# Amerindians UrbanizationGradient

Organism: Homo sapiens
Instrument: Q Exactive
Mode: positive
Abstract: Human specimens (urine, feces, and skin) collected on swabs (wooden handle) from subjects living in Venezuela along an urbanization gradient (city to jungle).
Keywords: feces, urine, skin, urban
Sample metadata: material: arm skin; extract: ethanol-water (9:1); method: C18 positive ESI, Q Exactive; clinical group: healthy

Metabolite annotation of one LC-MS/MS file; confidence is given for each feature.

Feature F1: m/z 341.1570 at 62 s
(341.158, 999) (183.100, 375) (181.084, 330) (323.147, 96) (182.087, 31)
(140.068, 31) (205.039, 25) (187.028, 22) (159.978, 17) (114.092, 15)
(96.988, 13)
No annotation.

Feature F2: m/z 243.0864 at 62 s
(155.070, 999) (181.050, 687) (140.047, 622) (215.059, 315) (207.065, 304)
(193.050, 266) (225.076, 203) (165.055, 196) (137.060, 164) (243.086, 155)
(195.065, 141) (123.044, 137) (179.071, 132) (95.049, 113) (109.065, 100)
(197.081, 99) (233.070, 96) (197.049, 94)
Ion C11H15O6+, likely [M+H]+ of C11H14O6; structure open. Likely class: Organooxygen compounds. Estimated probability 0.98.
Peaks:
  95.049 C6H7O+
  109.065 C7H9O+
  123.044 C7H7O2+
  137.060 C8H9O2+
  140.047 C7H8O3+•
  155.070 C8H11O3+
  165.055 C9H9O3+
  179.071 C10H11O3+
  181.050 C9H9O4+
  193.050 C10H9O4+
  195.065 C10H11O4+
  197.081 C10H13O4+
  207.065 C11H11O4+
  225.076 C11H13O5+
  243.086 precursor
Chance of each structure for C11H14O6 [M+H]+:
  2,3-dihydroxy-1-(4-hydroxy-3,5-dimethoxyphenyl)propan-1-one, COc1cc(C(=O)C(O)CO)cc(OC)c1O: 0.48
  methyl 2-hydroxy-2-(4-hydroxy-3,5-dimethoxyphenyl)acetate, COC(=O)C(O)c1cc(OC)c(O)c(OC)c1: 0.04
  none of these: 0.48

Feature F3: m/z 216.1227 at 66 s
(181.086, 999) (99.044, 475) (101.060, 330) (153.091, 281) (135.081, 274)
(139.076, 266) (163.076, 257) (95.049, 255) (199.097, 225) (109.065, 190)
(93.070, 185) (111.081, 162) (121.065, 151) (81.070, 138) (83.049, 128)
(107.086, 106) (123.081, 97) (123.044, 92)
Ion C10H18NO4+, likely [M+NH4]+ of C10H14O4; structure open. Estimated probability 0.99.
Peaks:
  81.070 C6H9+
  83.049 C5H7O+
  93.070 C7H9+
  95.049 C6H7O+
  99.044 C5H7O2+
  101.060 C5H9O2+
  107.086 C8H11+
  109.065 C7H9O+
  111.081 C7H11O+
  121.065 C8H9O+
  123.044 C7H7O2+
  139.076 C8H11O2+
  153.091 C9H13O2+
  163.076 C10H11O2+
  181.086 C10H13O3+
  199.097 C10H15O4+
Chance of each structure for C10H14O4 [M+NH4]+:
  1-(2-methyl-5-oxooxolan-2-yl)pentane-1,4-dione, CC(=O)CCC(=O)C1(C)CCC(=O)O1: 0.23
  CC1C2OC3(C)CC(=O)C1CC3(O)O2: 0.03
  none of these: 0.74

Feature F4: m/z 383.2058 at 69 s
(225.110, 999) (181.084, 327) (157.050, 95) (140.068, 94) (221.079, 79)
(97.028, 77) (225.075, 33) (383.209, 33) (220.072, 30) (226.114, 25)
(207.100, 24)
Unknown.

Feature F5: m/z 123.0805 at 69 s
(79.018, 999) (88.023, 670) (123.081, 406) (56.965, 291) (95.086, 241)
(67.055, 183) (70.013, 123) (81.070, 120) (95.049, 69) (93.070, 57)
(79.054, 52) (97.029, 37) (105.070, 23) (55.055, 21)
Ion C8H11O+, likely [M+H]+ of C8H10O; structure open. Estimated probability 0.97.
Peaks:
  67.055 C5H7+
  79.018 C5H3O+
  79.054 C6H7+
  81.070 C6H9+
  93.070 C7H9+
  95.049 C6H7O+
  95.086 C7H11+

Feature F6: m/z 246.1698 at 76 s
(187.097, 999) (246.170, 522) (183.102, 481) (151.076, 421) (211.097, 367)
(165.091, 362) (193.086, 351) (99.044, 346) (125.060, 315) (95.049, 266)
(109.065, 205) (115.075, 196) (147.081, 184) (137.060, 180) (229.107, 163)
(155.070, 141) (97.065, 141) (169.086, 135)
Composition C12H24NO4+; not identified further. Estimated probability 0.96.
Peaks:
  95.049 C6H7O+
  97.065 C6H9O+
  99.044 C5H7O2+
  109.065 C7H9O+
  115.075 C6H11O2+
  125.060 C7H9O2+
  147.081 C10H11O+
  151.076 C9H11O2+
  165.091 C10H13O2+
  169.086 C9H13O3+
  183.102 C10H15O3+
  187.097 C9H15O4+
  246.170 precursor

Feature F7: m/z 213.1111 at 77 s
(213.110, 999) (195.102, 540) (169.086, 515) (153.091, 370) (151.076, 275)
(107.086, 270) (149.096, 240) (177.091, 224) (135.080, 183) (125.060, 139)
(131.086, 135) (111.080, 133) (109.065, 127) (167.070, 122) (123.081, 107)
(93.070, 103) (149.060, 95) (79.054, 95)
Not annotated.

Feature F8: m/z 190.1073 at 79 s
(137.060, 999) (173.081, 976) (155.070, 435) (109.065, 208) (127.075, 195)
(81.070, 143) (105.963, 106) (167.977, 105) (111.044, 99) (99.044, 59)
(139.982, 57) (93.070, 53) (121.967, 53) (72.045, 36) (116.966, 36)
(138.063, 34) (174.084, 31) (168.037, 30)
Composition C8H16NO4+; not identified further. Estimated probability 1.00.
Peaks:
  81.070 C6H9+
  93.070 C7H9+
  99.044 C5H7O2+
  109.065 C7H9O+
  111.044 C6H7O2+
  127.075 C7H11O2+
  137.060 C8H9O2+
  155.070 C8H11O3+
  173.081 C8H13O4+

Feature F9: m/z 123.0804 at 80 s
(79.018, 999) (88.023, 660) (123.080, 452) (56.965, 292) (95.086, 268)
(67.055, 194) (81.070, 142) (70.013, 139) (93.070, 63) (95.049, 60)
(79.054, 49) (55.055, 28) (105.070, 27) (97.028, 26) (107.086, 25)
Ion C8H11O+, likely [M+H]+ of C8H10O; structure open. Estimated probability 0.97.
Peaks:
  67.055 C5H7+
  79.018 C5H3O+
  79.054 C6H7+
  81.070 C6H9+
  93.070 C7H9+
  95.049 C6H7O+
  95.086 C7H11+

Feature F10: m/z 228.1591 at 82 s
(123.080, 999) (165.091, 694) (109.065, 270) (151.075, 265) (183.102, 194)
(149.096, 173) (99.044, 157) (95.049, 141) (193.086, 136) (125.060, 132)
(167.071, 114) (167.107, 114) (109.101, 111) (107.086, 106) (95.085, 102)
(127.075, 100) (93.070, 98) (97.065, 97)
Ion C12H22NO3+, likely [M+NH4]+ of C12H18O3; structure open. Estimated probability 0.91.
Peaks:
  93.070 C7H9+
  95.049 C6H7O+
  95.085 C7H11+
  97.065 C6H9O+
  99.044 C5H7O2+
  107.086 C8H11+
  109.065 C7H9O+
  109.101 C8H13+
  125.060 C7H9O2+
  127.075 C7H11O2+
  151.075 C9H11O2+
  165.091 C10H13O2+
  167.107 C10H15O2+
  183.102 C10H15O3+

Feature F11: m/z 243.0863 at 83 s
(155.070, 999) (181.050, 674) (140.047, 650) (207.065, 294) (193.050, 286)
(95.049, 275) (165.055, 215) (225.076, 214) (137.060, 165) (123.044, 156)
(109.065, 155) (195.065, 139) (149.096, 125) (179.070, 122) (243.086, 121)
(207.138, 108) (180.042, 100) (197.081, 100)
Ion C11H15O6+, likely [M+H]+ of C11H14O6; structure open. Likely class: Organooxygen compounds. Estimated probability 0.98.
Peaks:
  95.049 C6H7O+
  109.065 C7H9O+
  123.044 C7H7O2+
  137.060 C8H9O2+
  140.047 C7H8O3+•
  155.070 C8H11O3+
  165.055 C9H9O3+
  179.070 C10H11O3+
  180.042 C9H8O4+•
  181.050 C9H9O4+
  193.050 C10H9O4+
  195.065 C10H11O4+
  197.081 C10H13O4+
  207.065 C11H11O4+
  225.076 C11H13O5+
  243.086 precursor
Chance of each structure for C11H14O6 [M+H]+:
  2,3-dihydroxy-1-(4-hydroxy-3,5-dimethoxyphenyl)propan-1-one, COc1cc(C(=O)C(O)CO)cc(OC)c1O: 0.48
  methyl 2-hydroxy-2-(4-hydroxy-3,5-dimethoxyphenyl)acetate, COC(=O)C(O)c1cc(OC)c(O)c(OC)c1: 0.04
  none of these: 0.48

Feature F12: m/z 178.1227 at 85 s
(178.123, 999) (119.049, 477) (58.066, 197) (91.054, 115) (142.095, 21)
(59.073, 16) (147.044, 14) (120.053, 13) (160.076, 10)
Composition C11H16NO+; not identified further. Estimated probability 1.00.
Peaks:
  58.066 C3H8N+
  91.054 C7H7+
  119.049 C8H7O+
  178.123 precursor
Chance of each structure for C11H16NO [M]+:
  (3-formylphenyl)methyl-trimethylazanium, C[N+](C)(C)Cc1cccc(C=O)c1: 0.30
  (2-formylphenyl)methyl-trimethylazanium, C[N+](C)(C)Cc1ccccc1C=O: 0.27
  trimethyl(phenacyl)azanium, C[N+](C)(C)CC(=O)c1ccccc1: 0.16
  (4-formylphenyl)methyl-trimethylazanium, C[N+](C)(C)Cc1ccc(C=O)cc1: 0.04
  none of these: 0.23

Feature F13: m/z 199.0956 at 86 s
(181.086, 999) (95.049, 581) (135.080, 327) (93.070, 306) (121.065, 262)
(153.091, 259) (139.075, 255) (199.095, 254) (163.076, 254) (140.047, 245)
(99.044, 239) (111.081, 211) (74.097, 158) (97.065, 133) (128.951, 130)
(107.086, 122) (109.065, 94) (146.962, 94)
Composition C10H15O4+; not identified further. Estimated probability 1.00.
Peaks:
  93.070 C7H9+
  95.049 C6H7O+
  97.065 C6H9O+
  99.044 C5H7O2+
  107.086 C8H11+
  109.065 C7H9O+
  111.081 C7H11O+
  121.065 C8H9O+
  139.075 C8H11O2+
  140.047 C7H8O3+•
  153.091 C9H13O2+
  163.076 C10H11O2+
  181.086 C10H13O3+
  199.095 precursor

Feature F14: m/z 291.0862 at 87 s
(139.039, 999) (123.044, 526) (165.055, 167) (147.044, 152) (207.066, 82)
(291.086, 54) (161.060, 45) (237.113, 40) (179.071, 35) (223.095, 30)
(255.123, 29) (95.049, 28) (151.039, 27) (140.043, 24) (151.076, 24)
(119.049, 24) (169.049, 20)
C15H14O6, seen as [M+H]+. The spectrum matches epicatechin, Oc1cc(O)c2c(c1)OC(c1ccc(O)c(O)c1)C(O)C2 (MSI level 2). Alternative with the same formula: 3`,4,4`,5,7-Pentahydroxyflavan (Oc1cc(O)c2c(c1)OC(c1ccc(O)c(O)c1)CC2O).
Peaks:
  95.049 C6H7O+
  119.049 C8H7O+
  123.044 C7H7O2+
  139.039 C7H7O3+
  147.044 C9H7O2+
  151.039 C8H7O3+
  161.060 C10H9O2+
  165.055 C9H9O3+
  169.049 C8H9O4+
  179.071 C10H11O3+
  207.066 C11H11O4+
  291.086 precursor

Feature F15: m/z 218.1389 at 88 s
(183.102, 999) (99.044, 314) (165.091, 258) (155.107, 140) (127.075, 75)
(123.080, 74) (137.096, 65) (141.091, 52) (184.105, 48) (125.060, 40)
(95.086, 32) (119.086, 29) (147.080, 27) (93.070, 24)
Ion C10H20NO4+, likely [M+NH4]+ of C10H16O4; structure open. Estimated probability 0.99.
Peaks:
  99.044 C5H7O2+
  127.075 C7H11O2+
  137.096 C9H13O+
  141.091 C8H13O2+
  155.107 C9H15O2+
  165.091 C10H13O2+
  183.102 C10H15O3+
Chance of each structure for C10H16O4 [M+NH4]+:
  6,9-dioxo-decanoic acid, CC(=O)CCC(=O)CCCCC(=O)O: 0.18
  none of these: 0.82

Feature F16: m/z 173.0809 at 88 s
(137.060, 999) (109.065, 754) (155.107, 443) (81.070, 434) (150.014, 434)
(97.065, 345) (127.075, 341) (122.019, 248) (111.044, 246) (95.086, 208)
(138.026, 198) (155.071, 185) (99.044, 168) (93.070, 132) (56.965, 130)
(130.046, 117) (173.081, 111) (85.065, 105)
Composition C8H13O4+; not identified further. Estimated probability 0.99.
Peaks:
  81.070 C6H9+
  85.065 C5H9O+
  93.070 C7H9+
  95.086 C7H11+
  97.065 C6H9O+
  99.044 C5H7O2+
  109.065 C7H9O+
  111.044 C6H7O2+
  127.075 C7H11O2+
  137.060 C8H9O2+
  155.071 C8H11O3+
  173.081 precursor

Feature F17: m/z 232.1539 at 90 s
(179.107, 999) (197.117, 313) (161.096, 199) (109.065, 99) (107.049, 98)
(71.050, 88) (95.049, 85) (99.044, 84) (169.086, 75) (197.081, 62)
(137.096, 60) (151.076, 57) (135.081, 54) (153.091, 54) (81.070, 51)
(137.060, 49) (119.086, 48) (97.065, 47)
Ion C11H22NO4+, likely [M+NH4]+ of C11H18O4; structure open. Estimated probability 0.97.
Peaks:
  71.050 C4H7O+
  81.070 C6H9+
  95.049 C6H7O+
  97.065 C6H9O+
  99.044 C5H7O2+
  107.049 C7H7O+
  109.065 C7H9O+
  119.086 C9H11+
  137.060 C8H9O2+
  137.096 C9H13O+
  151.076 C9H11O2+
  153.091 C9H13O2+
  161.096 C11H13O+
  169.086 C9H13O3+
  179.107 C11H15O2+
  197.117 C11H17O3+

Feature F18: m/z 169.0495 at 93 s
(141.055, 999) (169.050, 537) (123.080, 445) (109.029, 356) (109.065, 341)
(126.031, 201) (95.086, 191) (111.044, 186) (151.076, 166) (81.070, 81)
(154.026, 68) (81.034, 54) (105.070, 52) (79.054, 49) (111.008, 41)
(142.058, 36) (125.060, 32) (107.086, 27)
Ion C8H9O4+, likely [M+H]+ of C8H8O4; structure open. Estimated probability 0.97.
Peaks:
  79.054 C6H7+
  81.034 C5H5O+
  81.070 C6H9+
  109.029 C6H5O2+
  111.008 C5H3O3+
  111.044 C6H7O2+
  126.031 C6H6O3+•
  141.055 C7H9O3+
  169.050 precursor
Chance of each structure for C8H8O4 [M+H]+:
  2,6-Dimethoxyquinone, COC1=CC(=O)C=C(OC)C1=O: 0.18
  2,5-Dimethoxy-1,4-benzoquinone, COC1=CC(=O)C(OC)=CC1=O: 0.14
  4,5-dimethoxycyclohexa-3,5-diene-1,2-dione, COC1=CC(=O)C(=O)C=C1OC: 0.05
  3,5-dimethoxycyclohexa-3,5-diene-1,2-dione, COC1=CC(=O)C(=O)C(OC)=C1: 0.04
  none of these: 0.59

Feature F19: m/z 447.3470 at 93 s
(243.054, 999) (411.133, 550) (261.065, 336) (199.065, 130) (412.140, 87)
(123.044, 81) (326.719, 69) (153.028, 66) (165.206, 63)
Unknown.

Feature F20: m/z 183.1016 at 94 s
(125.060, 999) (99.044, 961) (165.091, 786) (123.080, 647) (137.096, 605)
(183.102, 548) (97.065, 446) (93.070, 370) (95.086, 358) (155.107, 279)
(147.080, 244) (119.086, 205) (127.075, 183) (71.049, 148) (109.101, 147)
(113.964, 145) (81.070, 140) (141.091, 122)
Composition C10H15O3+; not identified further. Estimated probability 1.00.
Peaks:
  71.049 C4H7O+
  81.070 C6H9+
  93.070 C7H9+
  95.086 C7H11+
  97.065 C6H9O+
  99.044 C5H7O2+
  109.101 C8H13+
  119.086 C9H11+
  125.060 C7H9O2+
  127.075 C7H11O2+
  137.096 C9H13O+
  141.091 C8H13O2+
  147.080 C10H11O+
  155.107 C9H15O2+
  165.091 C10H13O2+
  183.102 precursor

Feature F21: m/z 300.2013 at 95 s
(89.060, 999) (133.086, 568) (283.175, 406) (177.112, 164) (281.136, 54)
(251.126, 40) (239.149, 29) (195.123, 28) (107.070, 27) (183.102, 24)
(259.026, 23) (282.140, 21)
Best structure, with high confidence: Hexaethylene glycol, OCCOCCOCCOCCOCCOCCO (C12H26O7, [M+NH4]+). Likely class: Organooxygen compounds. Estimated probability 0.94.
Peaks:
  89.060 C4H9O2+ (*CCOCCO)
  283.175 C12H27O7+
Chance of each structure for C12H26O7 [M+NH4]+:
  Hexaethylene glycol, OCCOCCOCCOCCOCCOCCO: 0.94
  none of these: 0.06

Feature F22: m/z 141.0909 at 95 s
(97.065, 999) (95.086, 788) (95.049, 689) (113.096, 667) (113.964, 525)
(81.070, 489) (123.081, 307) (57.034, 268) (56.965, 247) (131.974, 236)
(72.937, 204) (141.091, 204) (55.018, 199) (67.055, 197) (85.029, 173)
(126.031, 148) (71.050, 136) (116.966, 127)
Composition C8H13O2+; not identified further. May be an in-source fragment. Estimated probability 0.99.
Peaks:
  55.018 C3H3O+
  57.034 C3H5O+
  67.055 C5H7+
  71.050 C4H7O+
  81.070 C6H9+
  85.029 C4H5O2+
  95.049 C6H7O+
  95.086 C7H11+
  97.065 C6H9O+
  113.096 C7H13O+
  141.091 precursor

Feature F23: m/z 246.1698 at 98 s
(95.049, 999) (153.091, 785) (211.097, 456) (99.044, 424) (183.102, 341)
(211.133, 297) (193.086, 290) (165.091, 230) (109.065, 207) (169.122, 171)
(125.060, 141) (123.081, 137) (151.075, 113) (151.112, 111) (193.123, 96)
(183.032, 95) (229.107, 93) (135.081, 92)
Ion C12H24NO4+, likely [M+NH4]+ of C12H20O4; structure open. Estimated probability 0.96.
Peaks:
  95.049 C6H7O+
  99.044 C5H7O2+
  109.065 C7H9O+
  125.060 C7H9O2+
  151.075 C9H11O2+
  151.112 C10H15O+
  153.091 C9H13O2+
  165.091 C10H13O2+
  169.122 C10H17O2+
  183.102 C10H15O3+
  193.123 C12H17O2+
  211.133 C12H19O3+

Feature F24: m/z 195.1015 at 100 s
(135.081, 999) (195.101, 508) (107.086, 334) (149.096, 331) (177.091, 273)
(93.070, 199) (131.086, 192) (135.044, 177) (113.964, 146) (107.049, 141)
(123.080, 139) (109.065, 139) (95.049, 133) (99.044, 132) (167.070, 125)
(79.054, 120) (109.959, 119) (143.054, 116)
Composition C11H15O3+; not identified further. Estimated probability 1.00.
Peaks:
  79.054 C6H7+
  93.070 C7H9+
  95.049 C6H7O+
  99.044 C5H7O2+
  107.049 C7H7O+
  107.086 C8H11+
  109.065 C7H9O+
  131.086 C10H11+
  135.044 C8H7O2+
  167.070 C9H11O3+
  177.091 C11H13O2+
  195.101 precursor

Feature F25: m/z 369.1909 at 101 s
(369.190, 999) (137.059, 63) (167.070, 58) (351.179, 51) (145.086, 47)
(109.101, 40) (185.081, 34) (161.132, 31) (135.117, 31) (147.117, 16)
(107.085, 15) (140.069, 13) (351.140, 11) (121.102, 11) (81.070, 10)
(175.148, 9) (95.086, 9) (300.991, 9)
Tentative composition C19H29O7+. Another ion of the same compound would help confirm this. Estimated probability 0.57.
Peaks:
  81.070 C6H9+
  95.086 C7H11+
  107.085 C8H11+
  109.101 C8H13+
  135.117 C10H15+
  137.059 C8H9O2+
  145.086 C7H13O3+
  147.117 C11H15+
  161.132 C12H17+
  167.070 C9H11O3+
  175.148 C13H19+
  185.081 C9H13O4+
  351.179 C19H27O6+
  369.190 precursor

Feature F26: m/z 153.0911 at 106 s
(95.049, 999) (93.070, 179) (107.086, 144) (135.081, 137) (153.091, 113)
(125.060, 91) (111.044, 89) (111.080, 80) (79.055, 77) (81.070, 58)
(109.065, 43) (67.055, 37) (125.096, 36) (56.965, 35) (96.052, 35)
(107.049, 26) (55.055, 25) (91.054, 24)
Composition C9H13O2+; not identified further. Estimated probability 1.00.
Peaks:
  79.055 C6H7+
  81.070 C6H9+
  93.070 C7H9+
  95.049 C6H7O+
  107.086 C8H11+
  109.065 C7H9O+
  111.044 C6H7O2+
  111.080 C7H11O+
  125.060 C7H9O2+
  153.091 precursor

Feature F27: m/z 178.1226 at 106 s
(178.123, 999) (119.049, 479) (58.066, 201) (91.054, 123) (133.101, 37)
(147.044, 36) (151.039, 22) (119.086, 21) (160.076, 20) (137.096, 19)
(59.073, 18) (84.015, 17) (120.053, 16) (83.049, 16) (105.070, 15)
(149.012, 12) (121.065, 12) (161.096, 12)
Composition C11H16NO+; not identified further. Estimated probability 1.00.
Peaks:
  58.066 C3H8N+
  91.054 C7H7+
  119.049 C8H7O+
  119.086 C9H11+
  178.123 precursor
Chance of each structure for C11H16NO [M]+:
  (2-formylphenyl)methyl-trimethylazanium, C[N+](C)(C)Cc1ccccc1C=O: 0.16
  trimethyl(phenacyl)azanium, C[N+](C)(C)CC(=O)c1ccccc1: 0.09
  (3-formylphenyl)methyl-trimethylazanium, C[N+](C)(C)Cc1cccc(C=O)c1: 0.06
  none of these: 0.69

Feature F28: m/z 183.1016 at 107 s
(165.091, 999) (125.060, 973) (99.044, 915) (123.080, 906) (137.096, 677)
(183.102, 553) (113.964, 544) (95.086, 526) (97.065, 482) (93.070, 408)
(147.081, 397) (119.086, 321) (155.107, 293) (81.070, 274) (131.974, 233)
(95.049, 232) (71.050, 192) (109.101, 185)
Composition C10H15O3+; not identified further. Estimated probability 1.00.
Peaks:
  71.050 C4H7O+
  81.070 C6H9+
  93.070 C7H9+
  95.049 C6H7O+
  95.086 C7H11+
  97.065 C6H9O+
  99.044 C5H7O2+
  109.101 C8H13+
  119.086 C9H11+
  125.060 C7H9O2+
  137.096 C9H13O+
  147.081 C10H11O+
  155.107 C9H15O2+
  165.091 C10H13O2+
  183.102 precursor

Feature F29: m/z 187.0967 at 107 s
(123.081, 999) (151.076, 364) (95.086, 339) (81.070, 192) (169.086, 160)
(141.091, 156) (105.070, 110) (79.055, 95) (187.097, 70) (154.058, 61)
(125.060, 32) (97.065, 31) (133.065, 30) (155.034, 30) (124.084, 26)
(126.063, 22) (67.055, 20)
Composition C9H15O4+; not identified further. Estimated probability 1.00.
Peaks:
  79.055 C6H7+
  81.070 C6H9+
  95.086 C7H11+
  105.070 C8H9+
  141.091 C8H13O2+
  151.076 C9H11O2+
  169.086 C9H13O3+
  187.097 precursor
